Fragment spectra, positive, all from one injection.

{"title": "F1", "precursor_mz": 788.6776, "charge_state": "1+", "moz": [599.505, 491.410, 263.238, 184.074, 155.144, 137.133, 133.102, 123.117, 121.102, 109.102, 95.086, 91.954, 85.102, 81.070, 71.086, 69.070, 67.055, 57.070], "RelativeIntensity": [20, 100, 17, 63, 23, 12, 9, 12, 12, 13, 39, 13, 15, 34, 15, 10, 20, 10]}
Level 3: TG 46:4 | C49H86O6 | [M+NH4]+. Only the total of carbons and double bonds is known. Observed at 18.1 min. Energy setting: 27.5.

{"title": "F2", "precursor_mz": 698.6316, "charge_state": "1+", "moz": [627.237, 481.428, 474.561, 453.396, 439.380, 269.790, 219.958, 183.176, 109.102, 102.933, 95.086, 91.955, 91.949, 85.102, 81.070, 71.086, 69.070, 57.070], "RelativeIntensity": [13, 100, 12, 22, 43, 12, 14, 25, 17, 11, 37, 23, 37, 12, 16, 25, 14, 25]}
Lipid: TG 39:0 (C42H80O6, [M+NH4]+). Observed at 18.2 min. Energy setting: 27.5.

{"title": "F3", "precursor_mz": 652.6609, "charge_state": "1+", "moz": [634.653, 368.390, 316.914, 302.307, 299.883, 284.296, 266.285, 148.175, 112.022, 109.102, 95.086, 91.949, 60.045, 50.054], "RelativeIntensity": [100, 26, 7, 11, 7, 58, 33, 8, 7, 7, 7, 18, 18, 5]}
Likely formula C42H85NO3 ([M+H]+, ion C42H86NO3+). Likely class: Sphingolipids. (p = 0.97). Observed at 18.4 min. Energy setting: 27.5.

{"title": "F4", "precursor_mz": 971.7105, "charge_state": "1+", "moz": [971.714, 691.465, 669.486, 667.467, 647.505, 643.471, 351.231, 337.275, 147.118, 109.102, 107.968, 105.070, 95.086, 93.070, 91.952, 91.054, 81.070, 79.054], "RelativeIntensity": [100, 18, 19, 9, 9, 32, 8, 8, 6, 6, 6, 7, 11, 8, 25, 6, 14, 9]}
Likely formula C63H96O6 ([M+Na]+, ion C63H96NaO6+). Likely class: Glycerolipids. (p = 0.91). Observed at 18.6 min. Energy setting: 27.5.

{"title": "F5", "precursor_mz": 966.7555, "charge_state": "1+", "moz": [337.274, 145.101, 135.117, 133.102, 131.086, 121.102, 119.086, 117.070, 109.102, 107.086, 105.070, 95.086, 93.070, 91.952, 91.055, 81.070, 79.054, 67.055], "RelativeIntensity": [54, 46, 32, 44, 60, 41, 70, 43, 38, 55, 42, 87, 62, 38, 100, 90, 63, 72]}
Ion formula C63H100NO6+; adduct and structure open. Likely class: Glycerolipids. (p = 1.00). Observed at 18.6 min. Energy setting: 27.5.

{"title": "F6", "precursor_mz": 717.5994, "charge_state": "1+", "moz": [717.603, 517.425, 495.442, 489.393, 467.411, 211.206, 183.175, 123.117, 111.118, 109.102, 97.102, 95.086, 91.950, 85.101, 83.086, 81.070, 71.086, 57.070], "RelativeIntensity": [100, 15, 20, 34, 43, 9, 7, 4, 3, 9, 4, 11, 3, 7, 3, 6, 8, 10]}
Likely formula C43H82O6 ([M+Na]+, ion C43H82NaO6+). Likely class: Glycerolipids. (p = 0.96). Observed at 18.6 min. Energy setting: 27.5.

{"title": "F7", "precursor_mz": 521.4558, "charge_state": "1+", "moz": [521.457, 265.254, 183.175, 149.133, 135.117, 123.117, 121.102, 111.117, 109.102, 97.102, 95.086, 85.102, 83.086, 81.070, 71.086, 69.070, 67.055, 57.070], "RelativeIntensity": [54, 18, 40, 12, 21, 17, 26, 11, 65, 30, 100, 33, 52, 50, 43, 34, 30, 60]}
Likely formula C33H62O5 ([M+H-H2O]+, ion C33H61O4+). (p = 0.91). Observed at 18.6 min. Energy setting: 27.5.

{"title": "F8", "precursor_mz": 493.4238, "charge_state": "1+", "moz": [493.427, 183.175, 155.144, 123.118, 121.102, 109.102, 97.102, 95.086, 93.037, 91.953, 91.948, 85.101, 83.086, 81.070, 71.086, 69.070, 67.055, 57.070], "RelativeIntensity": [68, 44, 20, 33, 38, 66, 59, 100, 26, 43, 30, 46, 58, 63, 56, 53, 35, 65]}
Ion formula probably C31H57O4+. Observed at 18.7 min. Energy setting: 27.5.

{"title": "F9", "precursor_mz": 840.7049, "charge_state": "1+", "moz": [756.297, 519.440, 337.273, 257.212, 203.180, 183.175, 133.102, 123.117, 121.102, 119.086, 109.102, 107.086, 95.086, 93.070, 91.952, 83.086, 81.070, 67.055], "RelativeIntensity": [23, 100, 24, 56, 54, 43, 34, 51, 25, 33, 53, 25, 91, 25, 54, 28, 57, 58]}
Likely formula C53H90O6 ([M+NH4]+, ion C53H94NO6+). Likely class: Glycerolipids. (p = 0.97). Observed at 18.7 min. Energy setting: 27.5.

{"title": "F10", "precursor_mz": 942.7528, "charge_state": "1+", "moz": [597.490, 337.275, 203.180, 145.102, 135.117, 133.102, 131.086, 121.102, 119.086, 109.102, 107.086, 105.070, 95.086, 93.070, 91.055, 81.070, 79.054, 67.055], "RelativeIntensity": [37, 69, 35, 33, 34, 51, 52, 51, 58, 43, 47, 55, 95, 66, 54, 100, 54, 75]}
Lipid: TG 58:11 (C61H96O6, [M+NH4]+). Observed at 18.9 min. Energy setting: 27.5.

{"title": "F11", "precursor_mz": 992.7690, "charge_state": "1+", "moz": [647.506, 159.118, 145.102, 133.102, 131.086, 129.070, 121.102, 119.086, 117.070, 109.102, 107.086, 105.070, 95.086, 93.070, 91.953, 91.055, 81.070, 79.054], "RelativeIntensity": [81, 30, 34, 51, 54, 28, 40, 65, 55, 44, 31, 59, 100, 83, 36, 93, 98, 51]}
Likely formula C65H98O6 ([M+NH4]+, ion C65H102NO6+). Likely class: Glycerolipids. (p = 0.99). Observed at 19.0 min. Energy setting: 27.5.

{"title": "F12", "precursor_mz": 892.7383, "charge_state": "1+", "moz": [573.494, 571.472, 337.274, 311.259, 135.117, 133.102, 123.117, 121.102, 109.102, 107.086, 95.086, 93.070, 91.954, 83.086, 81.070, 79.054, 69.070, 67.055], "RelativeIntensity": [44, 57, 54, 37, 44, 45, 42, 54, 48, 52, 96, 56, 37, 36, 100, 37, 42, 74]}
Ion formula C57H98NO6+; adduct and structure open. Likely class: Glycerolipids. (p = 0.99). Observed at 19.0 min. Energy setting: 27.5.

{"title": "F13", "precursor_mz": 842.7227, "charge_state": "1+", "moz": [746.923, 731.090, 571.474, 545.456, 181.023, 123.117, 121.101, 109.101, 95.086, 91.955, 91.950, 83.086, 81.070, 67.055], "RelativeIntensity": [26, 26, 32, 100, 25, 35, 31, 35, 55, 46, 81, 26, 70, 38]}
Likely formula C53H92O6 ([M+NH4]+, ion C53H96NO6+). Likely class: Glycerolipids. (p = 0.97). Observed at 19.1 min. Energy setting: 27.5.

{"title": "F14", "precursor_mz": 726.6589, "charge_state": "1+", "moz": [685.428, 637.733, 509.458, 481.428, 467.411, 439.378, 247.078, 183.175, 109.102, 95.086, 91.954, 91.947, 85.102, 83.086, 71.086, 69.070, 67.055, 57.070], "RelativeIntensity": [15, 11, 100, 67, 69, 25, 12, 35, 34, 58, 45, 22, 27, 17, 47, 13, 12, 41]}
Level 3: TG 41:0 | C44H84O6 | [M+NH4]+. Sum composition; the individual chains are not resolved. Observed at 19.1 min. Energy setting: 27.5.

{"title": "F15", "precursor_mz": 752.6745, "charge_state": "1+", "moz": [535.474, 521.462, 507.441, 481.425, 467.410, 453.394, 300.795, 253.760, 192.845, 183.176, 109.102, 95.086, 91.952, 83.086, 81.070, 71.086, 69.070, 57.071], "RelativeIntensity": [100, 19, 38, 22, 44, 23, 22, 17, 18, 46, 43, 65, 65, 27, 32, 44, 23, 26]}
[M+NH4]+ of TG 43:1, C46H86O6 (rule-based lipid annotation). Observed at 19.2 min. Energy setting: 27.5.

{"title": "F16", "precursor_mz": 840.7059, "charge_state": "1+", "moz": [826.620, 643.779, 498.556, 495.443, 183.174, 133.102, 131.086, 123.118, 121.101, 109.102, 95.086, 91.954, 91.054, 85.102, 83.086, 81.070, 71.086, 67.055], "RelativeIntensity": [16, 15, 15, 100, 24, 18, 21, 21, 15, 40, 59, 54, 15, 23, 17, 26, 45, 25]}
Likely formula C53H90O6 ([M+NH4]+, ion C53H94NO6+). Likely class: Glycerolipids. (p = 0.90). Observed at 19.2 min. Energy setting: 27.5.

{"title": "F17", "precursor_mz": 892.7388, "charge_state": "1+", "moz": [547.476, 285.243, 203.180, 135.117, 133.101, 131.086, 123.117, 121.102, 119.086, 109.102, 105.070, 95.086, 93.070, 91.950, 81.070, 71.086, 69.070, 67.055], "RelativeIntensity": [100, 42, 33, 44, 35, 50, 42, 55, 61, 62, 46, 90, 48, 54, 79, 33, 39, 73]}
Ion formula C57H98NO6+; adduct and structure open. (p = 1.00). Observed at 19.3 min. Energy setting: 27.5.

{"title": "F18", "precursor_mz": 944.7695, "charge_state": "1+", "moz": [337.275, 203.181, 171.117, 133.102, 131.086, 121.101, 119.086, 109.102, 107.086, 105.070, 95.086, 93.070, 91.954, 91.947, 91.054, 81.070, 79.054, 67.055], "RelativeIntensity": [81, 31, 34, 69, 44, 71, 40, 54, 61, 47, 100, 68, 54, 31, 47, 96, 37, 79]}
[M+NH4]+ of TG 58:10, C61H98O6 (rule-based lipid annotation). Sum composition; the individual chains are not resolved. Observed at 19.3 min. Energy setting: 27.5.

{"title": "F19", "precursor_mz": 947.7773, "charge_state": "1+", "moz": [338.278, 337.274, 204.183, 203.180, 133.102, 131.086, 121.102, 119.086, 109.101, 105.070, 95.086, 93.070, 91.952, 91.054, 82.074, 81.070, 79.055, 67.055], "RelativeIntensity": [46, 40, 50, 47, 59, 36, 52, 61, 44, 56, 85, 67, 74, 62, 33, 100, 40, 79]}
Ion formula C60H103N2O6+; adduct and structure open. Another ion of the same compound would help confirm this. (p = 0.93). Observed at 19.5 min. Energy setting: 27.5.

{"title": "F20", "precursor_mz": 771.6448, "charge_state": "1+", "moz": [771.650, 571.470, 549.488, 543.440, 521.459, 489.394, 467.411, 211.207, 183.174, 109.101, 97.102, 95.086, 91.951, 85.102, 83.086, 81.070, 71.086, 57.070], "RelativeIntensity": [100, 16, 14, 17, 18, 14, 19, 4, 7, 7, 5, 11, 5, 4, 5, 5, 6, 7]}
Likely formula C47H88O6 ([M+Na]+, ion C47H88NaO6+). (p = 0.97). Observed at 19.5 min. Energy setting: 27.5.

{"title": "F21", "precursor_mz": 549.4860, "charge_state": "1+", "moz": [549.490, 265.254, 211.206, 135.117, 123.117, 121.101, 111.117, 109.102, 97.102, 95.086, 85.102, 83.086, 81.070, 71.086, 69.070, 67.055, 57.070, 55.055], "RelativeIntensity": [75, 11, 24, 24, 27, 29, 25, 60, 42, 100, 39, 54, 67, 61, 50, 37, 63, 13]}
Likely formula C35H66O5 ([M+H-H2O]+, ion C35H65O4+). Likely class: Glycerolipids. (p = 0.96). Observed at 19.5 min. Energy setting: 27.5.

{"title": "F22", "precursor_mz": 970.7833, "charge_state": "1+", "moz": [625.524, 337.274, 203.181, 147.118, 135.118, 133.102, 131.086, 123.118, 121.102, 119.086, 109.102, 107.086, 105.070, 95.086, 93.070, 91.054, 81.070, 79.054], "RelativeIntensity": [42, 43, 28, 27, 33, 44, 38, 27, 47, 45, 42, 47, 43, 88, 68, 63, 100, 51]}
Ion formula C63H104NO6+; adduct and structure open. Likely class: Glycerolipids. (p = 1.00). Observed at 19.6 min. Energy setting: 27.5.

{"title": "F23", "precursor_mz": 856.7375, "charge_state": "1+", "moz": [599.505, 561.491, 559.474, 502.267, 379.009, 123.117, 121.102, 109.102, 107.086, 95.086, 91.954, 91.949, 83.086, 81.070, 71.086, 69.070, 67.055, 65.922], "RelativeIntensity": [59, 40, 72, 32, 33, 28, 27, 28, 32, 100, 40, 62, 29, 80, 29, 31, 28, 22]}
Lipid: TG 51:5 (C54H94O6, [M+NH4]+). Only the total of carbons and double bonds is known. Observed at 19.6 min. Energy setting: 27.5.

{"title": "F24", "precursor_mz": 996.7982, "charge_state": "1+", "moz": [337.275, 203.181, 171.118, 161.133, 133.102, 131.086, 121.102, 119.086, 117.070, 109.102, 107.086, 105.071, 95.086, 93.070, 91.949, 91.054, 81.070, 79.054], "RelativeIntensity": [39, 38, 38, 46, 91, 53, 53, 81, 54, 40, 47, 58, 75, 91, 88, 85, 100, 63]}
Ion formula probably C65H106NO6+. Observed at 19.7 min. Energy setting: 27.5.

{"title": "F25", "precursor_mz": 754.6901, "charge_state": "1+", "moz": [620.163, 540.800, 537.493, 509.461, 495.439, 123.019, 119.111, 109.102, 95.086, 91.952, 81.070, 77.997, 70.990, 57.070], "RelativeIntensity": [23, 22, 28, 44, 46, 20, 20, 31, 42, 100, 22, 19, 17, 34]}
Lipid: TG 43:0 (C46H88O6, [M+NH4]+). Observed at 19.8 min. Energy setting: 27.5.

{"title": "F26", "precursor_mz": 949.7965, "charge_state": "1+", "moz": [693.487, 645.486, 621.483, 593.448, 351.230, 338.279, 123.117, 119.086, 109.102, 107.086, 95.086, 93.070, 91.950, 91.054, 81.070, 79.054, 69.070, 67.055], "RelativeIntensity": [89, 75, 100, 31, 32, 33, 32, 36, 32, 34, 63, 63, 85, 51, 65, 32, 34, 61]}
Ion formula C60H105N2O6+; adduct and structure open. Another ion of the same compound would help confirm this. (p = 0.96). Observed at 19.8 min. Energy setting: 27.5.

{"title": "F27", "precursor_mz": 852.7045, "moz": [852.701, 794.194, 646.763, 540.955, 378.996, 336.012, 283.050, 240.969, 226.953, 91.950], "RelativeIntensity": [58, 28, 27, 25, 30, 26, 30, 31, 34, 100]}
No confident match or formula. Observed at 19.9 min. Energy setting: 27.5.

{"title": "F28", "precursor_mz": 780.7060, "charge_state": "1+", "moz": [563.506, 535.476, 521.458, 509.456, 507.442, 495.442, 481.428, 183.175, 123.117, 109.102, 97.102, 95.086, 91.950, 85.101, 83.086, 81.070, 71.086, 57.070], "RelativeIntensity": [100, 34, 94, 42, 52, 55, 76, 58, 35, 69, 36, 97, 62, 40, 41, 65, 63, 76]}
Lipid: TG 45:1 (C48H90O6, [M+NH4]+). Sum composition; the individual chains are not resolved. Observed at 19.9 min. Energy setting: 27.5.

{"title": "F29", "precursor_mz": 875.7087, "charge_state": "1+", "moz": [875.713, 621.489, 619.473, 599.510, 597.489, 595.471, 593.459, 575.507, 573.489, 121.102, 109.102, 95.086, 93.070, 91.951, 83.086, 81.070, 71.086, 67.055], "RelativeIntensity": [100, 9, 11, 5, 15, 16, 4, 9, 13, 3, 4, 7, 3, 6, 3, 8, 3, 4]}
Ion formula probably C55H96NaO6+. Observed at 19.9 min. Energy setting: 27.5.

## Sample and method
Instrument: Thermo Q Exactive Orbitrap
Run type: pooled QC
Run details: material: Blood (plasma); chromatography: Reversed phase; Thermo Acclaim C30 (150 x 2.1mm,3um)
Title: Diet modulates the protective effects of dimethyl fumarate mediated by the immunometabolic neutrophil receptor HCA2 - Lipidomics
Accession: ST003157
